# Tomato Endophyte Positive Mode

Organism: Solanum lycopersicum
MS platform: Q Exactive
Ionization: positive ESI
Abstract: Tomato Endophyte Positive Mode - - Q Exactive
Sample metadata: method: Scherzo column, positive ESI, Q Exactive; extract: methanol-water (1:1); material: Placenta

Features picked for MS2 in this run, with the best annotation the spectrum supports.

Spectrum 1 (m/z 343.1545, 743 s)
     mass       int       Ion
   95.049         5  C6H7O+
  105.034       100  C7H5O+
  163.076        84 C10H11O2+
  181.050        14 C9H9O4+
Assignment: Ion formula C20H23O5+; adduct and structure open. Likely class: Benzene and substituted derivatives.

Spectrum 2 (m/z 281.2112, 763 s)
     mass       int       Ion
   71.086        32  C5H11+
   81.070        26   C6H9+
   83.086        22  C6H11+
   93.070        16   C7H9+
   95.049        18  C6H7O+
   95.086        27  C7H11+
   99.081        23 C6H11O+
  107.086        13  C8H11+
  109.102        19  C8H13+
  137.096        14 C9H13O+
  151.112        26 C10H15O+
  181.123        74
  263.201        45 C17H27O2+ (loss of H2O)
  281.211       100 C17H29O3+ (precursor)
Assignment: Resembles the [M+H-H2O]+ spectrum of FA 18:3;O2 (m/z 293.2111); the precursor differs by -C. That gives C17H29O3+. Treat the relationship as a lead only.

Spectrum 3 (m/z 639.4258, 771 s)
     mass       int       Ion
   81.070        75   C6H9+
   83.086        45  C6H11+
   93.070        44   C7H9+
   95.086       100  C7H11+
   97.101        43  C7H13+
  105.070        42   C8H9+
  107.086        82  C8H11+
  109.101        55  C8H13+
  121.101        36  C9H13+
  125.096        50 C8H13O+
  137.133        52 C10H17+
  433.310        45 C30H41O2+
  451.321        71 C30H43O3+
  621.418        48 C39H57O6+ (loss of H2O)
Assignment: The ion is best explained as C39H59O7+.

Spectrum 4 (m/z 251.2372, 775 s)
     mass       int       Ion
   71.086        19  C5H11+
   79.055        12   C6H7+
   81.070        59   C6H9+
   83.086        15  C6H11+
   93.070        18   C7H9+
   95.086       100  C7H11+
   97.101        11  C7H13+
  107.086         9  C8H11+
  109.101        40  C8H13+
  121.101        20  C9H13+
  135.117        10 C10H15+
  141.128        12 C9H17O+
  169.159        88 C11H21O+ (loss of C6H10)
  251.237        79 C17H31O+ (precursor)
Assignment: Ion formula C17H31O+; adduct and structure open.

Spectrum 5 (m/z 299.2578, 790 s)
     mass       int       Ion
   81.070        77   C6H9+
   83.086        60  C6H11+
   93.070        31   C7H9+
   95.086       100  C7H11+
   97.101        69  C7H13+
  109.102        52  C8H13+
  111.117        25  C8H15+
  119.086        25  C9H11+
  121.102        26  C9H13+
  123.008        25
  133.102        42 C10H13+
  141.018        55
  147.117        24 C11H15+
  245.227        26 C18H29+ (loss of 3 H2O)
Assignment: Ion formula C18H35O3+; adduct and structure open.

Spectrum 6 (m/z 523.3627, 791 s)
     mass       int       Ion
   79.055        39   C6H7+
   81.070        68   C6H9+
   83.086        50  C6H11+
   93.070        45   C7H9+
   95.086        57  C7H11+
   97.101        74  C7H13+
  107.086        45  C8H11+
  109.102        33  C8H13+
  125.096        62 C8H13O+
  153.128        30 C10H17O+
  189.112        38 C9H17O4+
  227.128        80 C12H19O4+
  279.232        50 C18H31O2+
  523.366       100 C30H51O7+ (precursor)
Assignment: Level 4: C30H51O7+.

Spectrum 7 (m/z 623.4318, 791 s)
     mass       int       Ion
   81.070        18   C6H9+
   93.070        13   C7H9+
   95.086        23  C7H11+
  105.034        18  C7H5O+
  105.070        22   C8H9+
  107.086        24  C8H11+
  109.101        16  C8H13+
  119.086        16  C9H11+
  133.101        13 C10H13+
  145.101        13 C11H13+
  163.076        32 C10H11O2+
  435.327        24 C30H43O2+
  605.422        21 C39H57O5+ (loss of H2O)
  623.433       100 C39H59O6+ (precursor)
Assignment: Ion formula C39H59O6+; adduct and structure open.

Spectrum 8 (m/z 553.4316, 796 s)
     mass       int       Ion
   71.086        42  C5H11+
   73.065         5  C4H9O+
   83.086         4  C6H11+
   85.101        29  C6H13+
   87.044         7 C4H7O2+
   89.060       100 C4H9O2+
  107.071         4 C4H11O3+
  117.091         5 C6H13O2+
  133.086        57 C6H13O3+
  177.113        15 C8H17O4+
  262.253         5
  447.348         8
Assignment: C29H61O9+; most likely C29H60O9 as [M+H]+. No structure assigned.
Structure candidates for C29H60O9 [M+H]+, most likely first: CCCCCCCCCCCCCOCCOCCOCCOCCOCCOCCOCCOCCO, p=27%; CCCCCCC(C)CCCCCOCCOCCOCCOCCOCCOCCOCCOCCO (in silico), p=3%; not listed, p=70%

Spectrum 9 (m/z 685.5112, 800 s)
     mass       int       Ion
   71.086        33  C5H11+
   73.065         8  C4H9O+
   83.086         5  C6H11+
   85.101        26  C6H13+
   87.044        12 C4H7O2+
   89.060       100 C4H9O2+
   97.101         6  C7H13+
   99.117         4  C7H15+
  107.071         4 C4H11O3+
  117.091         9 C6H13O2+
  125.096         4 C8H13O+
  133.086        55 C6H13O3+
  177.113        15 C8H17O4+
  447.348         8
Assignment: C35H73O12+; most likely C35H72O12 as [M+H]+. No structure assigned.
Structure candidates for C35H72O12 [M+H]+, most likely first: CCCCCCCCCCCCCOCCOCCOCCOCCOCCOCCOCCOCCOCCOCCOCCO, p=30%; CC(C)CCCCCCCCCCOCCOCCOCCOCCOCCOCCOCCOCCOCCOCCOCCO, p=9%; CCCCCCC(C)CCCCCOCCOCCOCCOCCOCCOCCOCCOCCOCCOCCOCCO (in silico), p=3%; not listed, p=58%

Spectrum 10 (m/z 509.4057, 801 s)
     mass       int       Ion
   71.086        37  C5H11+
   81.070         5   C6H9+
   83.086         5  C6H11+
   85.101        28  C6H13+
   87.044         4 C4H7O2+
   89.060       100
   97.101         6  C7H13+
  133.086        56
  177.112        14
  447.348         5
Assignment: C27H57O8+; most likely C27H56O8 as [M+H]+. No structure assigned.
Structure candidates for C27H56O8 [M+H]+, most likely first: CCCCCCCCCCCCCOCCOCCOCCOCCOCCOCCOCCO, p=30%; CC(C)CCCCCCCCCCOCCOCCOCCOCCOCCOCCOCCO, p=10%; not listed, p=60%

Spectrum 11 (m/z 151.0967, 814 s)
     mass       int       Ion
   81.070        18
   87.004         9
   89.060       100 C4H9O2+ (loss of C2H6O2)
   91.054         6
   93.070         9
   95.049         7
   95.086        17
  105.070         9
  107.071         7 C4H11O3+ (loss of C2H4O)
  107.086         7
  109.065        14
  109.101        11
  123.081        12
  133.101         6
Assignment: Ion formula C6H15O4+; adduct and structure open. Possibly formed in the source.

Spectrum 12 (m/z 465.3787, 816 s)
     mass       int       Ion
   71.086        27  C5H11+
   85.101        19  C6H13+
   89.060       100
  133.086        52
  177.113        13
  283.175        11 C12H27O7+
  447.349         6
Assignment: C25H53O7+; most likely C25H52O7 as [M+H]+. No structure assigned.
Structure candidates for C25H52O7 [M+H]+, most likely first: CCCCCCCCCCCCCOCCOCCOCCOCCOCCOCCO, p=30%; CC(C)CCCCCCCCCCOCCOCCOCCOCCOCCOCCO, p=12%; not listed, p=58%

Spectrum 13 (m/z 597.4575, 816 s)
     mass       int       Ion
   71.086        29  C5H11+
   73.065         6  C4H9O+
   81.070         6   C6H9+
   85.101        22  C6H13+
   87.044         6 C4H7O2+
   89.060       100 C4H9O2+
   95.086         4  C7H11+
   97.101         5  C7H13+
  107.071         4 C4H11O3+
  117.091         5 C6H13O2+
  133.086        55 C6H13O3+
  177.113        12 C8H17O4+
  447.348         8
Assignment: C31H65O10+; most likely C31H64O10 as [M+H]+. No structure assigned.
Structure candidates for C31H64O10 [M+H]+, most likely first: CCCCCCCCCCCCCOCCOCCOCCOCCOCCOCCOCCOCCOCCO, p=29%; CC(C)CCCCCCCCCCOCCOCCOCCOCCOCCOCCOCCOCCOCCO, p=6%; CCCCCCCCCCC(C)COCCOCCOCCOCCOCCOCCOCCOCCOCCO, p=3%; not listed, p=62%

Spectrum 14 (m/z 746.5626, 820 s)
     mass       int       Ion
   71.086        21  C5H11+
   73.065         7  C4H9O+
   85.101        17  C6H13+
   87.044        11 C4H7O2+
   89.060       100 C4H9O2+
   97.101         5  C7H13+
  107.070         5 C4H11O3+
  117.091         8 C6H13O2+
  133.086        54 C6H13O3+
  177.113        19 C8H17O4+
  271.263         5 C17H35O2+
  447.348         8
Assignment: C37H80NO13+; most likely C37H76O13 as [M+NH4]+. No structure assigned. Likely class: Organooxygen compounds.
Structure candidates for C37H76O13 [M+NH4]+, most likely first: CCCCCCCCCCCCCOCCOCCOCCOCCOCCOCCOCCOCCOCCOCCOCCOCCO, p=30%; CC(C)CCCCCCCCCCOCCOCCOCCOCCOCCOCCOCCOCCOCCOCCOCCOCCO, p=6%; not listed, p=64%

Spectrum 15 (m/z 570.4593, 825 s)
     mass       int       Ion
   71.086        23  C5H11+
   73.065         5  C4H9O+
   85.101        19  C6H13+
   87.044         5 C4H7O2+
   89.060       100 C4H9O2+
  117.091         4 C6H13O2+
  133.086        54 C6H13O3+
  177.113        20 C8H17O4+
  371.229        10 C16H35O9+
  447.348         6
  553.433         7 C29H61O9+ (loss of NH3)
Assignment: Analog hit: Polidocanol | CCCCCCCCCCCCOCCOCCOCCOCCOCCOCCOCCOCCOCCO | [M+NH4]+ | delta -30.0106 | -CH2O. That gives C29H60O9 ([M+NH4]+). The formula is firmer than the structure.

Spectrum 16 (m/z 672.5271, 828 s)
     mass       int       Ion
   71.086        37  C5H11+
   73.065         7  C4H9O+
   83.086         6  C6H11+
   85.101        27  C6H13+
   87.044        10 C4H7O2+
   89.060       100 C4H9O2+
   97.101         5  C7H13+
  117.091         9 C6H13O2+
  133.086        62 C6H13O3+
  177.113        23 C8H17O4+
  285.279         5 C18H37O2+
  447.348        10
  459.282         5 C20H43O11+
  655.503         4 C34H71O11+ (loss of NH3)
Assignment: C34H74NO11+; most likely C34H70O11 as [M+NH4]+. No structure assigned.
Structure candidates for C34H70O11 [M+NH4]+, most likely first: CCCCCCCCCCCCCCOCCOCCOCCOCCOCCOCCOCCOCCOCCOCCO, p=50%; not listed, p=50%

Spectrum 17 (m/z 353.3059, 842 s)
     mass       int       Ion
   71.086        36  C5H11+
   79.055        23   C6H7+
   81.070        51   C6H9+
   83.086        24  C6H11+
   93.070        31   C7H9+
   95.049        18
   95.086        68  C7H11+
   97.065       100  C6H9O+
   97.102        20  C7H13+
  109.101        37  C8H13+
  121.102        26  C9H13+
  197.190        30 C13H25O+
  307.263        39
  335.295        49 C22H39O2+ (loss of H2O)
Assignment: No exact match. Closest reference: 8-hydroxy-8-(3-octyloxiran-2-yl)octanoic acid, CCCCCCCCC1OC1C(O)CCCCCCC(=O)O ([M+H-H2O]+ 297.2424), shifted by +56.0626 (+C4H8). That gives C22H41O3+. The scaffold is a hypothesis.

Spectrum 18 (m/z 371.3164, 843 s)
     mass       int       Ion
   71.086         9  C5H11+
   81.070        10   C6H9+
   83.086         6  C6H11+
   85.065         9  C5H9O+
   85.101         7  C6H13+
   95.086        12  C7H11+
   97.065       100  C6H9O+
   97.101         7  C7H13+
  109.102         8  C8H13+
  115.076        24 C6H11O2+
  239.238         7 C16H31O+
Assignment: Ion formula probably C22H43O4+. Another ion of the same compound would help confirm this.

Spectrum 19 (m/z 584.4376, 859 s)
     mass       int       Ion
   71.086        29  C5H11+
   85.101        29  C6H13+
   87.044        18 C4H7O2+
   89.060        34 C4H9O2+
  103.039       100 C4H7O3+
  103.076        17 C5H11O2+
  131.070         8 C6H11O3+
  133.086        24 C6H13O3+
  147.066         8 C6H11O4+
  147.102         6 C7H15O3+
  385.207         8 C16H33O10+
  447.349         9
Assignment: C29H62NO10+; most likely C29H58O10 as [M+NH4]+. No structure assigned.
Structure candidates for C29H58O10 [M+NH4]+, most likely first: CCCCCCCCCCCCCOCCOCCOCCOCCOCCOCCOCCOCC(=O)O, p=50%; not listed, p=50%

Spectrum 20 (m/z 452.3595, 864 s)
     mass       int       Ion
   71.086        30  C5H11+
   85.101        33  C6H13+
   87.044        26 C4H7O2+
   89.060        55 C4H9O2+
   97.101         6  C7H13+
  103.039       100 C4H7O3+
  103.075        49 C5H11O2+
  121.086        15 C5H13O3+
  131.071        24 C6H11O3+
  133.086        25 C6H13O3+
  207.123        28 C9H19O5+
  235.118         6 C10H19O6+
  253.129        25 C10H21O7+
  447.347         6
Assignment: C23H50NO7+; most likely C23H46O7 as [M+NH4]+. No structure assigned.
Structure candidates for C23H46O7 [M+NH4]+, most likely first: CCCCCCCCCCCCCOCCOCCOCCOCCOCC(=O)O, p=30%; CCCCCCCCCCCCCOC(=O)COCCOCCOCCOCCO, p=18%; not listed, p=52%

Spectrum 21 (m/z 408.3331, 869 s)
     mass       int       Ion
   71.086        48  C5H11+
   85.101        32  C6H13+
   87.044        60 C4H7O2+
   89.060        26
  103.039       100 C4H7O3+
  103.076        32 C5H11O2+
  147.102        13 C7H15O3+
  163.097        67 C7H15O4+
  165.114         8
  191.092        12 C8H15O5+
  206.154         7 C13H20NO+
  209.102        43 C8H17O6+
  271.264        13 C17H35O2+
  325.694         8
Assignment: C21H46NO6+; most likely C21H42O6 as [M+NH4]+. No structure assigned.
Structure candidates for C21H42O6 [M+NH4]+, most likely first: 2-[2-[2-(2-tridecoxyethoxy)ethoxy]ethoxy]acetic acid, CCCCCCCCCCCCCOCCOCCOCCOCC(=O)O, p=52%; tridecyl 2-[2-[2-(2-hydroxyethoxy)ethoxy]ethoxy]acetate, CCCCCCCCCCCCCOC(=O)COCCOCCOCCO, p=14%; not listed, p=34%

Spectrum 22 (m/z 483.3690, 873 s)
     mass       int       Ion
   71.086        27  C5H11+
   79.055        12   C6H7+
   81.070        34   C6H9+
   83.086        41  C6H11+
   85.101        19  C6H13+
   95.086        42  C7H11+
   97.101        83  C7H13+
  107.086        23  C8H11+
  109.101        16  C8H13+
  125.096        78 C8H13O+
  189.113        60 C9H17O4+
  227.129        23 C12H19O4+
  447.349        15 C28H47O4+ (loss of 2 H2O)
  483.369       100 C28H51O6+ (precursor)
Assignment: Formula only (level 4): ion C28H51O6+; adduct uncertain.

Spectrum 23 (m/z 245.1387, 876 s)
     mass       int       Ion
   79.055        11   C6H7+
   81.070         8   C6H9+
   83.086        28  C6H11+
   97.101        87  C7H13+
  107.086        19  C8H11+
  125.096       100 C8H13O+
  139.896         4
  189.113        65 C9H17O4+ (loss of C3H4O)
  245.138        57 C12H21O5+ (precursor)
Assignment: Ion formula C12H21O5+; adduct and structure open.

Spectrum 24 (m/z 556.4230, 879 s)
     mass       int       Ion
   71.086        10  C5H11+
   74.097         8
   81.070        10   C6H9+
   83.086         7  C6H11+
   93.070         9   C7H9+
   95.086        22  C7H11+
  107.086         7  C8H11+
  135.117        27 C10H15+
  163.112        51 C11H15O+
  227.128        59 C12H19O4+
  283.154        40 C15H23O5+
  313.274       100 C19H37O3+
  521.386        91 C31H53O6+ (loss of H2O + NH3)
  556.424        12 C31H58NO7+ (precursor)
Assignment: C31H58NO7+; most likely C31H54O7 as [M+NH4]+. No structure assigned.

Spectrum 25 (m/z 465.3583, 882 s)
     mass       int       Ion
   81.070        23   C6H9+
   95.086         9  C7H11+
  101.060         9 C5H9O2+
  107.086        14  C8H11+
  109.101        16  C8H13+
  121.102        10  C9H13+
  125.060        25 C7H9O2+
  131.086        10 C10H11+
  145.101        10 C11H13+
  149.097        38 C10H13O+
  163.112        21 C11H15O+
  191.107        23 C12H15O2+
  209.118       100 C12H17O3+
  465.358        50 C28H49O5+ (precursor)
Assignment: C28H49O5+ fits the precursor and fragments; [M+H]+ of C28H48O5. Structure not assigned.

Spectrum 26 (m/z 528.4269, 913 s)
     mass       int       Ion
   81.070        57   C6H9+
   95.086         6  C7H11+
   99.044         7 C5H7O2+
  101.060        22 C5H9O2+
  111.081         7 C7H11O+
  149.096        36 C10H13O+
  163.112        22 C11H15O+
  167.107        72 C10H15O2+
  191.107        32 C12H15O2+
  209.118       100 C12H17O3+
  213.254         7
  227.128        12 C12H19O4+
  325.999         6
  493.388        26 C30H53O5+ (loss of H2O + NH3)
Assignment: Ion formula C30H58NO6+; adduct and structure open.

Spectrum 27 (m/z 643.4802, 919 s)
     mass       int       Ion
   81.070        29   C6H9+
   83.086        45  C6H11+
   95.086        23  C7H11+
   97.101        85  C7H13+
  107.086        30  C8H11+
  125.096       100 C8H13O+
  189.112        74 C9H17O4+
  227.129        63 C12H19O4+
  313.274        22 C19H37O3+
  369.228        69 C20H33O6+
  387.238        56 C20H35O7+
  455.373        37 C27H51O5+
  483.371        40 C28H51O6+
  625.468        40 C36H65O8+ (loss of H2O)
Assignment: C36H67O9+; most likely C36H66O9 as [M+H]+. No structure assigned.
